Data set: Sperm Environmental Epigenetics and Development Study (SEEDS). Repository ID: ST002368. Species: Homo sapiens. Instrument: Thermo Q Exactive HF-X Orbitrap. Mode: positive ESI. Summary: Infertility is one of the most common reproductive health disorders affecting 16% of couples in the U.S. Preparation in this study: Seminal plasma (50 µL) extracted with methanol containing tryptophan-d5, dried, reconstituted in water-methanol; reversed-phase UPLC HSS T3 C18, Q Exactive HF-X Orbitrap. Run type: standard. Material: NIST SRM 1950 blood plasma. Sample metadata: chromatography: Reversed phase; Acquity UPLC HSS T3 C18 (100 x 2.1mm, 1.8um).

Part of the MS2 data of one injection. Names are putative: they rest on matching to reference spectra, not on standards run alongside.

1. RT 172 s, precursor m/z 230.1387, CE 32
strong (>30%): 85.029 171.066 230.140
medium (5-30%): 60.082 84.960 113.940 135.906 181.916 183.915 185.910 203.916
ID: Fragments are those of a acylcarnitine. Mass fits CAR 4:1, C11H19NO4, as [M+H]+.
Peak assignments: m/z 230.140 C11H20NO4+ (precursor) | m/z 171.066 C8H11O4+ (C3H9N lost) | m/z 85.029 C4H5O2+ (C7H15NO2 lost) | m/z 60.082 C3H10N+ (C8H10O4 lost)

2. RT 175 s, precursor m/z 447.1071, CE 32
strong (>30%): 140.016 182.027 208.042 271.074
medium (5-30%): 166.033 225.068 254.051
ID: Likely formula C17H22N2O10S ([M+H]+, ion C17H23N2O10S+).
Structure candidates for C17H22N2O10S [M+H]+, most likely first: 9% CC(=O)Nc1ccc(OC2OC(C(=O)O)C(O)C(O)C2O)c(SCC(N)C(=O)O)c1 (in silico) | 3% CC(=O)Nc1ccc(O)c(SCC(N)C(=O)OC2OC(C(=O)O)C(O)C(O)C2O)c1 (in silico) | 88% something else
Peak assignments: m/z 271.074 C11H15N2O4S+ (C6H8O6 lost) | m/z 254.051 C7H12NO9+ (C10H11NOS lost) | m/z 208.042 C10H10NO2S+ | m/z 182.027 C8H8NO2S+ | m/z 166.033 C8H8NOS+ | m/z 140.016 C6H6NOS+

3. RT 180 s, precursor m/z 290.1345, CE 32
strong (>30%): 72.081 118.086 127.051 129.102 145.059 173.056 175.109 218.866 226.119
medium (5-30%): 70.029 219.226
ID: Likely formula C11H19N3O6 ([M+H]+, ion C11H20N3O6+).
Structure candidates for C11H19N3O6 [M+H]+, most likely first: 14% Asp-Gly-Val, CC(C)C(NC(=O)CNC(=O)C(N)CC(=O)O)C(=O)O | 4% CC(C)C(NC(=O)CNC(=O)CC(N)C(=O)O)C(=O)O (in silico) | 82% something else
Peak assignments: m/z 226.119 C10H16N3O3+ (CH2O2 + H2O lost) | m/z 173.056 C6H9N2O4+ (C5H11NO2 lost) | m/z 129.102 C6H13N2O+ (C5H7NO5 lost) | m/z 127.051 C5H7N2O2+ (C6H13NO4 lost) | m/z 118.086 C5H12NO2+ (C6H8N2O4 lost) | m/z 72.081 C4H10N+ | m/z 70.029 C3H4NO+

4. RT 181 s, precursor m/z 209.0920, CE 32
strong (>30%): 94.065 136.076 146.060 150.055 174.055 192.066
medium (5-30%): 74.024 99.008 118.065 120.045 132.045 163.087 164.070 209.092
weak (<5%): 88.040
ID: Neutral formula C10H12N2O3 ([M+H]+); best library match Kynurenine, SMILES Nc1ccccc1C(=O)CC(N)C(=O)O.
Peak assignments: m/z 209.092 C10H13N2O3+ (precursor) | m/z 192.066 C10H10NO3+ (NH3 lost) | m/z 174.055 C10H8NO2+ (H2O + NH3 lost) | m/z 164.070 C9H10NO2+ (CH3NO lost) | m/z 163.087 C9H11N2O+ (CH2O2 lost) | m/z 150.055 C8H8NO2+ (C2H5NO lost) | m/z 146.060 C9H8NO+ (CH5NO2 lost) | m/z 136.076 C8H10NO+ (*CC(=O)c1ccccc1N) | m/z 132.045 C8H6NO+ (C2H7NO2 lost) | m/z 120.045 C7H6NO+ (*C(=O)c1ccccc1N) | m/z 118.065 C8H8N+ (C2H5NO3 lost) | m/z 99.008 C4H3O3+ (C6H10N2 lost) | m/z 94.065 C6H8N+ (*c1ccccc1N) | m/z 88.040 C3H6NO2+ (C7H7NO lost) | m/z 74.024 C2H4NO2+ (C8H9NO lost)

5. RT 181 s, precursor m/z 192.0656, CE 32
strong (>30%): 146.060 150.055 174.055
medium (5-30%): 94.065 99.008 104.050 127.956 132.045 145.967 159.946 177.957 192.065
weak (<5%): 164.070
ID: Composition C10H10NO3+; not identified further.
Peak assignments: m/z 192.065 C10H10NO3+ (precursor) | m/z 174.055 C10H8NO2+ (H2O lost) | m/z 164.070 C9H10NO2+ (CO lost) | m/z 150.055 C8H8NO2+ (C2H2O lost) | m/z 146.060 C9H8NO+ (CH2O2 lost) | m/z 132.045 C8H6NO+ (C2H4O2 lost) | m/z 104.050 C7H6N+ (C3H4O3 lost) | m/z 99.008 C4H3O3+ (C6H7N lost) | m/z 94.065 C6H8N+ (C4H2O3 lost)

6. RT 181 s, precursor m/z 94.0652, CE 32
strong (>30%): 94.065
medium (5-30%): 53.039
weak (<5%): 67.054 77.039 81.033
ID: Composition C6H8N+; not identified further. Possibly formed in the source.
Peak assignments: m/z 94.065 C6H8N+ (precursor) | m/z 77.039 C6H5+ (NH3 lost) | m/z 67.054 C5H7+ (HCN lost) | m/z 53.039 C4H5+ (C2H3N lost)

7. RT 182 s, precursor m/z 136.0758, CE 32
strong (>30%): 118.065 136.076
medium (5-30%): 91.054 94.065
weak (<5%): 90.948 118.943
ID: Composition C8H10NO+; not identified further. Possibly formed in the source.
Peak assignments: m/z 136.076 C8H10NO+ (precursor) | m/z 118.065 C8H8N+ (H2O lost) | m/z 94.065 C6H8N+ (C2H2O lost) | m/z 91.054 C7H7+ (CH3NO lost)

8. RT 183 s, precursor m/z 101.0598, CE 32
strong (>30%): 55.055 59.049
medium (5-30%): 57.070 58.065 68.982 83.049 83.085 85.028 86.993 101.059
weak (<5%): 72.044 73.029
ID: Likely formula C5H8O2 ([M+H]+, ion C5H9O2+).
Structure candidates for C5H8O2 [M+H]+, most likely first: 31% 5-valerolactone, O=C1CCCCO1 | 9% pent-2-enoic acid, CCC=CC(=O)O | 5% 4-ethyloxetan-2-one, CCC1CC(=O)O1 | 55% something else
Peak assignments: m/z 101.059 C5H9O2+ (precursor) | m/z 85.028 C4H5O2+ (CH4 lost) | m/z 83.049 C5H7O+ (H2O lost) | m/z 59.049 C3H7O+ (C2H2O lost) | m/z 57.070 C4H9+ (CO2 lost) | m/z 55.055 C4H7+ (CH2O2 lost)

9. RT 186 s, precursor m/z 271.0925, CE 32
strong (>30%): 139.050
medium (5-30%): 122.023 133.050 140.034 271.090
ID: Likely formula C11H14N2O6 ([M+H]+, ion C11H15N2O6+).
Structure candidates for C11H14N2O6 [M+H]+, most likely first: 7% 1 Beta-ribofuranosylpyridin-4-one 3-carboxamide, NC(=O)c1cn(C2OC(CO)C(O)C2O)ccc1=O | 6% NC(=O)c1cccn(C2OC(CO)C(O)C2O)c1=O | 87% something else
Peak assignments: m/z 271.090 C11H15N2O6+ (precursor) | m/z 140.034 C6H6NO3+ (C5H9NO3 lost) | m/z 139.050 C6H7N2O2+ (C5H8O4 lost) | m/z 133.050 C5H9O4+ (C6H6N2O2 lost) | m/z 122.023 C6H4NO2+ (C5H11NO4 lost)

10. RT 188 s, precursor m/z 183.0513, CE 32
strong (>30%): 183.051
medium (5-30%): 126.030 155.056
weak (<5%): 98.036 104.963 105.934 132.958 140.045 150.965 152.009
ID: Likely formula C6H6N4O3 ([M+H]+, ion C6H7N4O3+). Class: Imidazopyrimidines.
Structure candidates for C6H6N4O3 [M+H]+, most likely first: 36% 1-methyluric acid, Cn1c(=O)[nH]c2[nH]c(=O)[nH]c2c1=O | 28% 3-methyl-4,9-dihydropurine-2,6,8-trione, CN1C(=O)NC(=O)C2=NC(=O)NC21 | 17% CN1C(=O)NC(=N)C(=NC=O)C1=O | 8% 2-methoxy-7,9-dihydro-1H-purine-6,8-dione, COc1nc2[nH]c(=O)[nH]c2c(=O)[nH]1 | 11% something else
Peak assignments: m/z 183.051 C6H7N4O3+ (precursor) | m/z 155.056 C5H7N4O2+ (CO lost) | m/z 126.030 C4H4N3O2+ (C2H3NO lost) | m/z 98.036 C3H4N3O+ (C3H3NO2 lost)

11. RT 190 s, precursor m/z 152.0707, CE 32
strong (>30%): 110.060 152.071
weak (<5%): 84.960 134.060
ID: Composition C8H10NO2+; not identified further.
Peak assignments: m/z 152.071 C8H10NO2+ (precursor) | m/z 110.060 C6H8NO+ (C2H2O lost)

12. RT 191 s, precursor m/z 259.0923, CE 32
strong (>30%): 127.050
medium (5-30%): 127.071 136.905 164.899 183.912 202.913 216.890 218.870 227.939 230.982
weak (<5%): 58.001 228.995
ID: Likely formula C10H14N2O6 ([M+H]+, ion C10H15N2O6+).
Structure candidates for C10H14N2O6 [M+H]+, most likely first: 18% 5-Methyluridine, Cc1cn(C2OC(CO)C(O)C2O)c(=O)[nH]c1=O | 8% Imidazoleacetic acid riboside, O=C(O)Cc1cn(C2OC(CO)C(O)C2O)cn1 | 5% O=C(O)Cc1cncn1C1OC(CO)C(O)C1O | 69% something else
Peak assignments: m/z 127.050 C5H7N2O2+ (C5H8O4 lost)

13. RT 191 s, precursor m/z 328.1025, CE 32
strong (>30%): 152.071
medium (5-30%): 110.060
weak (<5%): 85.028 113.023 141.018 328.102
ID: [M+H]+, C14H17NO8, CC(=O)Nc1ccc(OC2OC(C(=O)O)C(O)C(O)C2O)cc1, Acetaminophen glucuronide [level 2] Regioisomers cannot be ruled out by MS2. Belongs to Organic oxygen compounds > Organooxygen compounds.
Peak assignments: m/z 328.102 C14H18NO8+ (precursor) | m/z 152.071 C8H10NO2+ (C6H8O6 lost) | m/z 141.018 C6H5O4+ (C8H13NO4 lost) | m/z 113.023 C5H5O3+ | m/z 110.060 C6H8NO+ | m/z 85.028 C4H5O2+

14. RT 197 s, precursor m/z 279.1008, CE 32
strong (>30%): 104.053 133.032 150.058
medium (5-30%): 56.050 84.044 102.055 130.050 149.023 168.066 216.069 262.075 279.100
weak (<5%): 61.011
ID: Level 2: gamma-Glutamylmethionine | C10H18N2O5S | [M+H]+ | CSCCC(N=C(O)CCC(N)C(=O)O)C(=O)O. Class: Carboxylic acids and derivatives.
Peak assignments: m/z 279.100 C10H19N2O5S+ (precursor) | m/z 262.075 C10H16NO5S+ (NH3 lost) | m/z 216.069 C9H14NO3S+ (CH5NO2 lost) | m/z 168.066 C8H10NO3+ (C2H9NO2S lost) | m/z 150.058 C5H12NO2S+ (C5H7NO3 lost) | m/z 133.032 C5H9O2S+ (*C(CCSC)C(=O)O) | m/z 130.050 C5H8NO3+ (C5H11NO2S lost) | m/z 104.053 C4H10NS+ (C6H9NO5 lost) | m/z 102.055 C4H8NO2+ (*CCC(N)C(=O)O) | m/z 84.044 C4H6NO+ (C6H13NO4S lost) | m/z 61.011 C2H5S+ | m/z 56.050 C3H6N+

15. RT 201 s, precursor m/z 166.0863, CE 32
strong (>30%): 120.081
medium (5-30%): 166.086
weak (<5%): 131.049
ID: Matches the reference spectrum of Phenylalanine. Formula C9H11NO2, ion [M+H]+, structure O=C(O)C(N)Cc1ccccc1.
Peak assignments: m/z 166.086 C9H12NO2+ (precursor) | m/z 131.049 C9H7O+ (H2O + NH3 lost) | m/z 120.081 C8H10N+ (CH2O2 lost)

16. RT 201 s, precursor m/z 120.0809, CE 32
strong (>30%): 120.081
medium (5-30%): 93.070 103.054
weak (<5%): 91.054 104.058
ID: Composition C8H10N+; not identified further. Possibly formed in the source.
Peak assignments: m/z 120.081 C8H10N+ (precursor) | m/z 103.054 C8H7+ (NH3 lost) | m/z 93.070 C7H9+ (HCN lost) | m/z 91.054 C7H7+ (CH3N lost)

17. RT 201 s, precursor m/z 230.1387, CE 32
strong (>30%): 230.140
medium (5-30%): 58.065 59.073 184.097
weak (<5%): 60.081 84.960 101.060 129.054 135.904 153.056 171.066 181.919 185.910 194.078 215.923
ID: Composition C11H20NO4+; not identified further.
Peak assignments: m/z 230.140 C11H20NO4+ (precursor) | m/z 184.097 C9H14NO3+ (C2H6O lost) | m/z 171.066 C8H11O4+ (C3H9N lost) | m/z 129.054 C6H9O3+ (C5H11NO lost) | m/z 101.060 C5H9O2+ (C6H11NO2 lost) | m/z 60.081 C3H10N+ (C8H10O4 lost) | m/z 58.065 C3H8N+ (C8H12O4 lost)

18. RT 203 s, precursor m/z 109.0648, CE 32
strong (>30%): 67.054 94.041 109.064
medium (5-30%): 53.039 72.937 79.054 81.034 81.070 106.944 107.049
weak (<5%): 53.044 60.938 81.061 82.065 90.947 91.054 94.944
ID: Likely formula C7H8O ([M+H]+, ion C7H9O+).
Structure candidates for C7H8O [M+H]+, most likely first: 9% p-cresol, Cc1ccc(O)cc1 | 9% O-Cresol, Cc1ccccc1O | 5% Cc1cccc(O)c1 | 4% Benzyl alcohol, OCc1ccccc1 | 73% something else
Peak assignments: m/z 109.064 C7H9O+ (precursor) | m/z 94.041 C6H6O+• | m/z 91.054 C7H7+ (H2O lost) | m/z 81.070 C6H9+ (CO lost) | m/z 81.034 C5H5O+ (C2H4 lost) | m/z 79.054 C6H7+ (CH2O lost) | m/z 67.054 C5H7+ (C2H2O lost) | m/z 53.039 C4H5+ (C3H4O lost)
